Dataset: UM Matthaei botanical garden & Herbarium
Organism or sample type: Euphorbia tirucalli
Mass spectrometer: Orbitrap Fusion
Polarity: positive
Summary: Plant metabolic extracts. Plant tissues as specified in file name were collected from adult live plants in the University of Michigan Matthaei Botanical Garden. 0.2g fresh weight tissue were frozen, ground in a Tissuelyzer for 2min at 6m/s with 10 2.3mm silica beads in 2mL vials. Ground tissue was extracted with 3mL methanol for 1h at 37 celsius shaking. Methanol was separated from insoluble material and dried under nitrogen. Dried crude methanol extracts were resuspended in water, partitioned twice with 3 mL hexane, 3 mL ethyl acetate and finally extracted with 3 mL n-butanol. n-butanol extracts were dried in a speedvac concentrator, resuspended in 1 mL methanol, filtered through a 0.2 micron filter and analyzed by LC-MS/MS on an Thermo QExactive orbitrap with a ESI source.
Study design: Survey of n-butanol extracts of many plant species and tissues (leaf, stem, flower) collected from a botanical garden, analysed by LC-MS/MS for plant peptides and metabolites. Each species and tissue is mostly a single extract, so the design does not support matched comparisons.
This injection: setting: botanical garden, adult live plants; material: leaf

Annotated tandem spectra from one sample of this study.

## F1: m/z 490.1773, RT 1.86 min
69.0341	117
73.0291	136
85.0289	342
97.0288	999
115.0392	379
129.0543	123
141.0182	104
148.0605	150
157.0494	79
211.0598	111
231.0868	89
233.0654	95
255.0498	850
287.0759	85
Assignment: Ion C17H32NO15+, likely [M+NH4]+ of C17H28O15; structure open. Class: Organooxygen compounds. Estimated probability 0.99.
Peak assignments: m/z 69.0341 C4H5O+; m/z 73.0291 C3H5O2+; m/z 85.0289 C4H5O2+; m/z 97.0288 C5H5O2+; m/z 115.0392 C5H7O3+; m/z 129.0543 C6H9O3+; m/z 141.0182 C6H5O4+; m/z 157.0494 C7H9O4+; m/z 211.0598 C10H11O5+; m/z 231.0868 C10H15O6+; m/z 233.0654 C9H13O7+; m/z 255.0498 C11H11O7+

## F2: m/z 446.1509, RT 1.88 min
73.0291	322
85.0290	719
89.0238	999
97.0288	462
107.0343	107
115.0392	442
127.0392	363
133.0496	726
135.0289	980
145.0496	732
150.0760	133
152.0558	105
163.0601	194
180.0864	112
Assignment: Ion C15H28NO14+, likely [M+NH4]+ of C15H24O14; structure open. Estimated probability 0.96.
Peak assignments: m/z 73.0291 C3H5O2+; m/z 85.0290 C4H5O2+; m/z 89.0238 C3H5O3+; m/z 97.0288 C5H5O2+; m/z 107.0343 C3H7O4+; m/z 115.0392 C5H7O3+; m/z 133.0496 C5H9O4+; m/z 135.0289 C4H7O5+; m/z 145.0496 C6H9O4+; m/z 150.0760 C5H12NO4+; m/z 152.0558 C4H10NO5+; m/z 163.0601 C6H11O5+; m/z 180.0864 C6H14NO5+

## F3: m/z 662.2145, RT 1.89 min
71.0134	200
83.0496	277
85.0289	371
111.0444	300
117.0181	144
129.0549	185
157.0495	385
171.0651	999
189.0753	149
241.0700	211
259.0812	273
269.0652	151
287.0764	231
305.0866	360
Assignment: Ion C24H40NO20+, likely [M+NH4]+ of C24H36O20; structure open. Estimated probability 0.93.
Peak assignments: m/z 71.0134 C3H3O2+; m/z 83.0496 C5H7O+; m/z 85.0289 C4H5O2+; m/z 111.0444 C6H7O2+; m/z 117.0181 C4H5O4+; m/z 129.0549 C6H9O3+; m/z 157.0495 C7H9O4+; m/z 171.0651 C8H11O4+; m/z 189.0753 C8H13O5+; m/z 259.0812 C11H15O7+; m/z 269.0652 C12H13O7+; m/z 287.0764 C12H15O8+; m/z 305.0866 C12H17O9+

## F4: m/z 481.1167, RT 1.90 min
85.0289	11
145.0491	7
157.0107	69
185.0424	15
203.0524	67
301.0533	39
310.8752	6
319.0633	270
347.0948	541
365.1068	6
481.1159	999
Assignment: Ion C16H26NaO15+, likely [M+Na]+ of C16H26O15; structure open. Estimated probability 1.00.
Chance of each structure for C16H26O15 [M+Na]+: O=C(O)CC(O)C(=O)OCC1OC(O)C(O)C(O)C1OC1OC(CO)C(O)C(O)C1O: 13%; O=C(O)CC(O)C(=O)OCC1(OC2OC(CO)C(O)C(O)C2O)OC(CO)C(O)C1O: 6%; O=C(O)CC(OC1OC(COC2OC(CO)C(O)C(O)C2O)C(O)C(O)C1O)C(=O)O: 5%; something else: 76%
Peak assignments: m/z 157.0107 C4H6NaO5+; m/z 203.0524 C6H12NaO6+; m/z 301.0533 C10H14NaO9+; m/z 319.0633 C10H16NaO10+; m/z 347.0948 C12H20NaO10+; m/z 481.1159 precursor

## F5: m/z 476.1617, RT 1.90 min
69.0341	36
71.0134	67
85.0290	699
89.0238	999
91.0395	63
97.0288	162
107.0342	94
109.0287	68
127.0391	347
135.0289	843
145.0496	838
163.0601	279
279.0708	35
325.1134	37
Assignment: Ion C16H30NO15+, likely [M+NH4]+ of C16H26O15; structure open. Class: Saccharolipids. Estimated probability 0.97.
Chance of each structure for C16H26O15 [M+NH4]+: O=C(O)CC(O)C(=O)OCC1OC(O)C(O)C(O)C1OC1OC(CO)C(O)C(O)C1O: 11%; O=C(O)CC(O)C(=O)OCC1(OC2OC(CO)C(O)C(O)C2O)OC(CO)C(O)C1O: 5%; O=C(O)CC(O)C(=O)OCC1OC(OC2(CO)OC(CO)C(O)C2O)C(O)C(O)C1O (in silico): 4%; something else: 80%
Peak assignments: m/z 71.0134 C3H3O2+; m/z 85.0290 C4H5O2+; m/z 89.0238 C3H5O3+; m/z 91.0395 C3H7O3+; m/z 97.0288 C5H5O2+; m/z 107.0342 C3H7O4+; m/z 109.0287 C6H5O2+; m/z 135.0289 C4H7O5+; m/z 145.0496 C6H9O4+; m/z 163.0601 C6H11O5+

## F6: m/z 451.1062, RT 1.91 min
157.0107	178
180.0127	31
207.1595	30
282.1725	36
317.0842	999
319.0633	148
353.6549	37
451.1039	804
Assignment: Unassigned.

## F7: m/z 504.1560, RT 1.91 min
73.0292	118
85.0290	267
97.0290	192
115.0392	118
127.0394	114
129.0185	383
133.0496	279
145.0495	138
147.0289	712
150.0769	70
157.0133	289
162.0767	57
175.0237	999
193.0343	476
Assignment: Ion C17H30NO16+, likely [M+NH4]+ of C17H26O16; structure open. Estimated probability 0.99.
Peak assignments: m/z 73.0292 C3H5O2+; m/z 85.0290 C4H5O2+; m/z 97.0290 C5H5O2+; m/z 115.0392 C5H7O3+; m/z 129.0185 C5H5O4+; m/z 133.0496 C5H9O4+; m/z 145.0495 C6H9O4+; m/z 147.0289 C5H7O5+; m/z 150.0769 C5H12NO4+; m/z 157.0133 C6H5O5+; m/z 162.0767 C6H12NO4+; m/z 175.0237 C6H7O6+; m/z 193.0343 C6H9O7+

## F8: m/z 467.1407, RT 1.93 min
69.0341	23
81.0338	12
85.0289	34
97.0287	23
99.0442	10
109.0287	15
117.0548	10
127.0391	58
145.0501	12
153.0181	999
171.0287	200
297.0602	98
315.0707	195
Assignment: Ion C18H27O14+, likely [M+H]+ of C18H26O14; structure open. Estimated probability 0.99.
Chance of each structure for C18H26O14 [M+H]+: O=C(OCC1OC(OC(CO)C(O)(CO)CO)C(O)C(O)C1O)c1cc(O)c(O)c(O)c1: 13%; O=C(OCC1OC(OCC(O)C(O)C(O)CO)C(O)C(O)C1O)c1cc(O)c(O)c(O)c1 (in silico): 9%; O=C(OCC1OC(OC(CO)C(O)C(O)CO)C(O)C(O)C1O)c1cc(O)c(O)c(O)c1 (in silico): 3%; something else: 75%
Peak assignments: m/z 153.0181 C7H5O4+; m/z 171.0287 C7H7O5+; m/z 315.0707 C13H15O9+

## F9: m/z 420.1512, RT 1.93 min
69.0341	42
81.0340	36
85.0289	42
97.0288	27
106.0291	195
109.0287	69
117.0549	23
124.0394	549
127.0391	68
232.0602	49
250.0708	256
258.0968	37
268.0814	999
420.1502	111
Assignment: Ion C17H26NO11+, likely [M+H]+ of C17H25NO11; structure open. Estimated probability 0.98.
Chance of each structure for C17H25NO11 [M+H]+: O=C(OCC1OC(OCC(O)C(O)C(O)CO)C(O)C(O)C1O)c1cccnc1 (in silico): 16%; O=C(OCC1OC(OC(C(O)CO)C(O)CO)C(O)C(O)C1O)c1cccnc1 (in silico): 3%; O=C(OCC1OC(OC(CO)C(O)C(O)CO)C(O)C(O)C1O)c1cccnc1 (in silico): 3%; something else: 78%
Peak assignments: m/z 69.0341 C4H5O+; m/z 85.0289 C4H5O2+; m/z 106.0291 C6H4NO+; m/z 109.0287 C6H5O2+; m/z 124.0394 C6H6NO2+; m/z 268.0814 C12H14NO6+; m/z 420.1502 precursor

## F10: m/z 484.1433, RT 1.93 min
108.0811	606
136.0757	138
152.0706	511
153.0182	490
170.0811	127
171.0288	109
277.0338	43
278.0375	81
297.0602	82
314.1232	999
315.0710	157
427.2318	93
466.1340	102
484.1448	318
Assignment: Ion C21H26NO12+, likely [M+H]+ of C21H25NO12; structure open. Estimated probability 0.91.
Peak assignments: m/z 108.0811 C7H10N+; m/z 136.0757 C8H10NO+; m/z 152.0706 C8H10NO2+; m/z 153.0182 C7H5O4+; m/z 170.0811 C8H12NO3+; m/z 171.0288 C7H7O5+; m/z 277.0338 C13H9O7+; m/z 278.0375 C5H12NO12+; m/z 297.0602 C13H13O8+; m/z 314.1232 C14H20NO7+; m/z 315.0710 C13H15O9+; m/z 466.1340 C21H24NO11+; m/z 484.1448 precursor

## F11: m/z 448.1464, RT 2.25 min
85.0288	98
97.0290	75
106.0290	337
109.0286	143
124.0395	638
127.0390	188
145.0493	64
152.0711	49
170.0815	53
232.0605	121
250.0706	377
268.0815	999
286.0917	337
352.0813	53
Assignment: Ion C18H26NO12+, likely [M+H]+ of C18H25NO12; structure open. Estimated probability 0.96.
Chance of each structure for C18H25NO12 [M+H]+: O=C(OCC1OC(OC2(CO)OC(CO)C(O)C2O)C(O)C(O)C1O)c1cccnc1 (in silico): 16%; O=C(OCC1OC(OC2OC(CO)C(O)C(O)C2O)C(O)C(O)C1O)c1cccnc1 (in silico): 5%; something else: 79%
Peak assignments: m/z 85.0288 C4H5O2+; m/z 97.0290 C5H5O2+; m/z 106.0290 C6H4NO+; m/z 109.0286 C6H5O2+; m/z 124.0395 C6H6NO2+; m/z 145.0493 C6H9O4+; m/z 152.0711 C8H10NO2+; m/z 170.0815 C8H12NO3+; m/z 232.0605 C12H10NO4+; m/z 250.0706 C12H12NO5+; m/z 268.0815 C12H14NO6+; m/z 286.0917 C12H16NO7+

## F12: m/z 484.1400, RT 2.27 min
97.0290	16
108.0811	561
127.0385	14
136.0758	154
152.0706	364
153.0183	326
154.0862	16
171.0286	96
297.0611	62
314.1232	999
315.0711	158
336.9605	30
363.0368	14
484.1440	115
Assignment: Unknown.

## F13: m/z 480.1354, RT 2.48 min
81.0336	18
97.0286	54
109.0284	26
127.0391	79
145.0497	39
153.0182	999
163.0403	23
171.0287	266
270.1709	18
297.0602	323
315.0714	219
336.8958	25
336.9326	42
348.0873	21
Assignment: Composition C18H26NO14+; not identified further. Estimated probability 0.97.
Peak assignments: m/z 97.0286 C5H5O2+; m/z 153.0182 C7H5O4+; m/z 171.0287 C7H7O5+; m/z 297.0602 C13H13O8+; m/z 315.0714 C13H15O9+

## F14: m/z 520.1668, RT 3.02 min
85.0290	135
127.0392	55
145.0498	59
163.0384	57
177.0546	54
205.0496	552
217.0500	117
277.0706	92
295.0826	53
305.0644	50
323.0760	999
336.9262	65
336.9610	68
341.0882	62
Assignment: Ion C21H30NO14+, likely [M+NH4]+ of C21H26O14; structure open. Estimated probability 0.99.
Peak assignments: m/z 85.0290 C4H5O2+; m/z 145.0498 C6H9O4+; m/z 177.0546 C10H9O3+; m/z 205.0496 C11H9O4+; m/z 217.0500 C12H9O4+; m/z 277.0706 C14H13O6+; m/z 295.0826 C14H15O7+; m/z 323.0760 C15H15O8+; m/z 341.0882 C15H17O9+

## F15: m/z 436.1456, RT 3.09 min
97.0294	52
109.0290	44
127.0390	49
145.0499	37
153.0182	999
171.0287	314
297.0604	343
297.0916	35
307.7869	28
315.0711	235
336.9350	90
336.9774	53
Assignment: Ion C17H26NO12+, likely [M+NH4]+ of C17H22O12; structure open. Estimated probability 0.95.
Chance of each structure for C17H22O12 [M+NH4]+: CC(C)(OC1OC(COC(=O)c2cc(O)c(O)c(O)c2)C(O)C(O)C1O)C(=O)O (in silico): 12%; something else: 88%
Peak assignments: m/z 97.0294 C5H5O2+; m/z 109.0290 C6H5O2+; m/z 153.0182 C7H5O4+; m/z 171.0287 C7H7O5+; m/z 315.0711 C13H15O9+

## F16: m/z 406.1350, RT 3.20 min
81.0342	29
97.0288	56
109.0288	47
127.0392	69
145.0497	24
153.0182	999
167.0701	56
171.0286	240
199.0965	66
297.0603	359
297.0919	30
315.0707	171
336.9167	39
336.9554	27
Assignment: Ion C16H24NO11+, likely [M+NH4]+ of C16H20O11; structure open. Estimated probability 0.98.
Peak assignments: m/z 97.0288 C5H5O2+; m/z 109.0288 C6H5O2+; m/z 153.0182 C7H5O4+; m/z 167.0701 C9H11O3+; m/z 171.0286 C7H7O5+; m/z 199.0965 C10H15O4+; m/z 297.0603 C13H13O8+; m/z 315.0707 C13H15O9+

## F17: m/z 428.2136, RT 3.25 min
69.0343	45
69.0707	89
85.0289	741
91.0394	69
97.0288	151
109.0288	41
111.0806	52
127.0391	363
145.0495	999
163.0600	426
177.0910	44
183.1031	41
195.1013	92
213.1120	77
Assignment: Ion C17H34NO11+, likely [M+NH4]+ of C17H30O11; structure open. Estimated probability 0.99.
Chance of each structure for C17H30O11 [M+NH4]+: CC(C)=CCOC1OC(COC2OC(CO)C(O)C(O)C2O)C(O)C(O)C1O: 27%; Lentztrehalose B, CC(C)=CCOC1C(CO)OC(OC2OC(CO)C(O)C(O)C2O)C(O)C1O: 3%; something else: 70%
Peak assignments: m/z 69.0343 C4H5O+; m/z 69.0707 C5H9+; m/z 85.0289 C4H5O2+; m/z 91.0394 C3H7O3+; m/z 97.0288 C5H5O2+; m/z 109.0288 C6H5O2+; m/z 111.0806 C7H11O+; m/z 145.0495 C6H9O4+; m/z 163.0600 C6H11O5+; m/z 177.0910 C11H13O2+; m/z 183.1031 C10H15O3+; m/z 195.1013 C11H15O3+; m/z 213.1120 C11H17O4+

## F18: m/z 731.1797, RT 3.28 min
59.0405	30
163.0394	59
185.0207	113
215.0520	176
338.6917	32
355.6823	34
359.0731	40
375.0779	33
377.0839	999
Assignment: Composition C32H36NaO18+; not identified further. Class: Organooxygen compounds. Estimated probability 0.98.
Peak assignments: m/z 163.0394 C9H7O3+; m/z 185.0207 C9H6NaO3+; m/z 377.0839 C16H18NaO9+

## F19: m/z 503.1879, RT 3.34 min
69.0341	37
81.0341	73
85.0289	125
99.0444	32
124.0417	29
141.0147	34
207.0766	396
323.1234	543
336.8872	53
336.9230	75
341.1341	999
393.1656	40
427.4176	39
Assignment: Ion C21H31N2O12+, likely [M+H]+ of C21H30N2O12; structure open. Estimated probability 0.92.
Peak assignments: m/z 81.0341 C5H5O+; m/z 85.0289 C4H5O2+; m/z 207.0766 C10H11N2O3+; m/z 323.1234 C15H19N2O6+; m/z 341.1341 C15H21N2O7+

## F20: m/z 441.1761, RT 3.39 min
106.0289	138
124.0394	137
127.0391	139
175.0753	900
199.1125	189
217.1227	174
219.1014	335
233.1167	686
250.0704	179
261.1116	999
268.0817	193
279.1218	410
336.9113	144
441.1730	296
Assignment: Composition C21H29O10+; not identified further. Estimated probability 0.94.
Peak assignments: m/z 175.0753 C11H11O2+; m/z 199.1125 C14H15O+; m/z 217.1227 C14H17O2+; m/z 219.1014 C13H15O3+; m/z 233.1167 C14H17O3+; m/z 261.1116 C15H17O4+; m/z 441.1730 precursor

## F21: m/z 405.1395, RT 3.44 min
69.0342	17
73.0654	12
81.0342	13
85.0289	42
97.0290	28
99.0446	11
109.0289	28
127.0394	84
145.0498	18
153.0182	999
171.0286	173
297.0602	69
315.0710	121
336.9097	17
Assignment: Ion C17H25O11+, likely [M+H]+ of C17H24O11; structure open. Estimated probability 0.98.
Chance of each structure for C17H24O11 [M+H]+: CC(O)C(C)OC1OC(COC(=O)c2cc(O)c(O)c(O)c2)C(O)C(O)C1O (in silico): 11%; something else: 89%
Peak assignments: m/z 85.0289 C4H5O2+; m/z 153.0182 C7H5O4+; m/z 171.0286 C7H7O5+; m/z 315.0710 C13H15O9+

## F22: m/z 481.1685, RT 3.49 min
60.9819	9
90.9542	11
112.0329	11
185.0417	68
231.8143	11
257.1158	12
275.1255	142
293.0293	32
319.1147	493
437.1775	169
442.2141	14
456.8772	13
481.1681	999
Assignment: Ion C21H30NaO11+, likely [M+Na]+ of C21H30O11; structure open. Estimated probability 0.99.
Peak assignments: m/z 185.0417 C6H10NaO5+; m/z 275.1255 C14H20NaO4+; m/z 319.1147 C15H20NaO6+; m/z 437.1775 C20H30NaO9+; m/z 481.1681 precursor

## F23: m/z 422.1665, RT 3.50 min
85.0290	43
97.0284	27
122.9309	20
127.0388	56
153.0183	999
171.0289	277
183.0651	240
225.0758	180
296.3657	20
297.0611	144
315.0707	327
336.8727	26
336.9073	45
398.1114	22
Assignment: Ion C17H28NO11+, likely [M+NH4]+ of C17H24O11; structure open. Estimated probability 0.96.
Chance of each structure for C17H24O11 [M+NH4]+: CC(O)C(C)OC1OC(COC(=O)c2cc(O)c(O)c(O)c2)C(O)C(O)C1O (in silico): 16%; something else: 84%
Peak assignments: m/z 85.0290 C4H5O2+; m/z 153.0183 C7H5O4+; m/z 171.0289 C7H7O5+; m/z 183.0651 C9H11O4+; m/z 225.0758 C11H13O5+

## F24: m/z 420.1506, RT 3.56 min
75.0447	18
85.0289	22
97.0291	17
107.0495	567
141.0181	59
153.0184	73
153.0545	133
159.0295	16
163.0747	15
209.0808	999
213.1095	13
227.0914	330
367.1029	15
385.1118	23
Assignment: Ion C17H26NO11+, likely [M+NH4]+ of C17H22O11; structure open. Class: Organooxygen compounds. Estimated probability 0.98.
Peak assignments: m/z 107.0495 C7H7O+; m/z 141.0181 C6H5O4+; m/z 153.0184 C7H5O4+; m/z 153.0545 C8H9O3+; m/z 209.0808 C11H13O4+; m/z 227.0914 C11H15O5+

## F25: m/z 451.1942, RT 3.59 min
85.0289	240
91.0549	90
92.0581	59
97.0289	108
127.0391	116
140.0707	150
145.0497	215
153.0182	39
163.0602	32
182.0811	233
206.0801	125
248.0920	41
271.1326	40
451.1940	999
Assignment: Ion C18H31N2O11+, likely [M+NH4]+ of C18H27NO11; structure open. Estimated probability 0.92.
Peak assignments: m/z 85.0289 C4H5O2+; m/z 91.0549 C7H7+; m/z 97.0289 C5H5O2+; m/z 140.0707 C7H10NO2+; m/z 145.0497 C6H9O4+; m/z 153.0182 C7H5O4+; m/z 163.0602 C6H11O5+; m/z 182.0811 C9H12NO3+; m/z 248.0920 C13H14NO4+; m/z 271.1326 C17H19O3+; m/z 451.1940 precursor

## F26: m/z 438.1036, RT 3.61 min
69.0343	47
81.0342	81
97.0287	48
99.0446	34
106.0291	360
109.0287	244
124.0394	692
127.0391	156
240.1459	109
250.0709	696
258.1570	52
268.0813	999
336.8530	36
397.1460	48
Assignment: Composition C19H20NO11+; not identified further. Estimated probability 1.00.
Peak assignments: m/z 69.0343 C4H5O+; m/z 81.0342 C5H5O+; m/z 97.0287 C5H5O2+; m/z 106.0291 C6H4NO+; m/z 109.0287 C6H5O2+; m/z 124.0394 C6H6NO2+; m/z 250.0709 C12H12NO5+; m/z 268.0813 C12H14NO6+

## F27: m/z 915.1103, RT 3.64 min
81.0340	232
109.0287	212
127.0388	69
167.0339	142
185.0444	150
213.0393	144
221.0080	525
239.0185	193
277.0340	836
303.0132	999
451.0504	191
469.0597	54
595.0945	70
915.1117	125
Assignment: Composition C39H31O26+; not identified further. Estimated probability 0.96.
Peak assignments: m/z 81.0340 C5H5O+; m/z 109.0287 C6H5O2+; m/z 167.0339 C8H7O4+; m/z 185.0444 C8H9O5+; m/z 213.0393 C9H9O6+; m/z 239.0185 C10H7O7+; m/z 277.0340 C13H9O7+; m/z 451.0504 C19H15O13+; m/z 595.0945 C25H23O17+; m/z 915.1117 precursor

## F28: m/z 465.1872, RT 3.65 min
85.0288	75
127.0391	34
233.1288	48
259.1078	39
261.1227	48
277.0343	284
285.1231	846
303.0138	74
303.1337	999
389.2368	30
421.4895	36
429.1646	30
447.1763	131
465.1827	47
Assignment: Ion C22H29N2O9+, likely [M+H]+ of C22H28N2O9; structure open. Estimated probability 0.92.
Peak assignments: m/z 85.0288 C4H5O2+; m/z 233.1288 C13H17N2O2+; m/z 277.0343 C13H9O7+; m/z 285.1231 C16H17N2O3+; m/z 303.1337 C16H19N2O4+; m/z 447.1763 C22H27N2O8+; m/z 465.1827 precursor

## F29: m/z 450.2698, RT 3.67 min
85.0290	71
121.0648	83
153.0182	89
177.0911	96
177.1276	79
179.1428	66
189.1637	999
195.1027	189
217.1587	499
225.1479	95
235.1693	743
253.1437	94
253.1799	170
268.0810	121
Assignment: Ion C21H40NO9+, likely [M+NH4]+ of C21H36O9; structure open. Estimated probability 0.99.
Peak assignments: m/z 85.0290 C4H5O2+; m/z 121.0648 C8H9O+; m/z 153.0182 C7H5O4+; m/z 177.0911 C11H13O2+; m/z 177.1276 C12H17O+; m/z 179.1428 C12H19O+; m/z 189.1637 C14H21+; m/z 195.1027 C11H15O3+; m/z 217.1587 C15H21O+; m/z 235.1693 C15H23O2+; m/z 253.1799 C15H25O3+

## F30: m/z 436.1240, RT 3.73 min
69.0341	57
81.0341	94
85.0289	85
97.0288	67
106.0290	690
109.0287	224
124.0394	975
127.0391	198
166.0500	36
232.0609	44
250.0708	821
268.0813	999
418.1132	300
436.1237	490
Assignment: Ion C20H22NO10+, likely [M+H]+ of C20H21NO10; structure open. Estimated probability 0.93.
Peak assignments: m/z 69.0341 C4H5O+; m/z 81.0341 C5H5O+; m/z 85.0289 C4H5O2+; m/z 97.0288 C5H5O2+; m/z 106.0290 C6H4NO+; m/z 109.0287 C6H5O2+; m/z 124.0394 C6H6NO2+; m/z 232.0609 C12H10NO4+; m/z 250.0708 C12H12NO5+; m/z 268.0813 C12H14NO6+; m/z 418.1132 C20H20NO9+; m/z 436.1237 precursor

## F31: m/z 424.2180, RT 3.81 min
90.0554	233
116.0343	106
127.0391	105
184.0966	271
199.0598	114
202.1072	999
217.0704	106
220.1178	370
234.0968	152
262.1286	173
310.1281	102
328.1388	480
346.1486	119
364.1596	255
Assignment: Ion C18H34NO10+, likely [M+H]+ of C18H33NO10; structure open. Estimated probability 0.96.
Peak assignments: m/z 90.0554 C3H8NO2+; m/z 116.0343 C4H6NO3+; m/z 184.0966 C9H14NO3+; m/z 199.0598 C9H11O5+; m/z 202.1072 C9H16NO4+; m/z 217.0704 C9H13O6+; m/z 220.1178 C9H18NO5+; m/z 234.0968 C9H16NO6+; m/z 262.1286 C11H20NO6+; m/z 310.1281 C15H20NO6+; m/z 328.1388 C15H22NO7+; m/z 364.1596 C15H26NO9+

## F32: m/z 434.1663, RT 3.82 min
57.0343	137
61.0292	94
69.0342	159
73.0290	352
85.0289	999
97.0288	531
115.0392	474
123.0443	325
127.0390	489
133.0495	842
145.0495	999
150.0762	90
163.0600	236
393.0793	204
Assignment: Ion C18H28NO11+, likely [M+NH4]+ of C18H24O11; structure open. Estimated probability 0.98.
Chance of each structure for C18H24O11 [M+NH4]+: O=C(OC1OC(COC2OCC(O)C(O)C2O)C(O)C(O)C1O)c1ccccc1: 49%; Paeonicluside, O=Cc1ccccc1OC1OC(COC2OCC(O)C(O)C2O)C(O)C(O)C1O: 7%; something else: 44%
Peak assignments: m/z 57.0343 C3H5O+; m/z 61.0292 C2H5O2+; m/z 69.0342 C4H5O+; m/z 73.0290 C3H5O2+; m/z 85.0289 C4H5O2+; m/z 97.0288 C5H5O2+; m/z 115.0392 C5H7O3+; m/z 123.0443 C7H7O2+; m/z 133.0495 C5H9O4+; m/z 145.0495 C6H9O4+; m/z 150.0762 C5H12NO4+; m/z 163.0600 C6H11O5+

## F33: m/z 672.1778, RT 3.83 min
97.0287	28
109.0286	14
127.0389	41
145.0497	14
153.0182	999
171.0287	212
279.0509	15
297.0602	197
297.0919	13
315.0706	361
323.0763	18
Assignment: Ion C28H34NO18+, likely [M+NH4]+ of C28H30O18; structure open. Estimated probability 0.94.
Peak assignments: m/z 153.0182 C7H5O4+; m/z 171.0287 C7H7O5+; m/z 297.0602 C13H13O8+; m/z 315.0706 C13H15O9+
